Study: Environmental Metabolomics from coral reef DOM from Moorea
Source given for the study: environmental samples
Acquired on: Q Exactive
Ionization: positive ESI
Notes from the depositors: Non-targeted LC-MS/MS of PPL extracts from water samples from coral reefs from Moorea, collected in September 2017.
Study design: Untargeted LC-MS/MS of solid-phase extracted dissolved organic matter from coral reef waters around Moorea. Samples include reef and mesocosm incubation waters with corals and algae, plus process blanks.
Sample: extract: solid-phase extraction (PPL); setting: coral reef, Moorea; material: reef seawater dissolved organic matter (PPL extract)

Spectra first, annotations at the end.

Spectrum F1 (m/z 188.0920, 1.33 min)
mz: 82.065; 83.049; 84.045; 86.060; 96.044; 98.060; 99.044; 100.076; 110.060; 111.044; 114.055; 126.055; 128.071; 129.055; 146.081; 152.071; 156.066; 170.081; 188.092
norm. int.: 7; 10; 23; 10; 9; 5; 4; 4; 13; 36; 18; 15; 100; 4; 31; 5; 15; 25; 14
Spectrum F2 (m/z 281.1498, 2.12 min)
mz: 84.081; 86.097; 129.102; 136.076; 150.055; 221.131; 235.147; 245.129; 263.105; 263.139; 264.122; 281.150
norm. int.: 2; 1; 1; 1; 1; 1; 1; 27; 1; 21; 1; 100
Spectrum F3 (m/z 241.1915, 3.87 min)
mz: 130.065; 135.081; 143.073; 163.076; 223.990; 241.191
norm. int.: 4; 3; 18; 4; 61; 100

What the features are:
F1 (188.0920): Formula C8H13NO4, ion [M+H]+. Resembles Alaremycin 2 (CC(=O)NC(C)C(=O)CCC(=O)O) but not peak for peak; possibly an isomer.
Peaks: m/z 188.092 C8H14NO4+ (precursor) | m/z 170.081 C8H12NO3+ (loss of H2O) | m/z 146.081 C6H12NO3+ (loss of C2H2O) | m/z 129.055 C6H9O3+ (loss of C2H5NO) | m/z 128.071 C6H10NO2+ (loss of C2H4O2) | m/z 111.044 C6H7O2+ (loss of C2H7NO2) | m/z 110.060 C6H8NO+ (loss of C2H6O3) | m/z 100.076 C5H10NO+ (loss of C3H4O3) | m/z 86.060 C4H8NO+ | m/z 83.049 C5H7O+ | m/z 82.065 C5H8N+
F2 (281.1498): Unknown.
F3 (241.1915): Unknown.
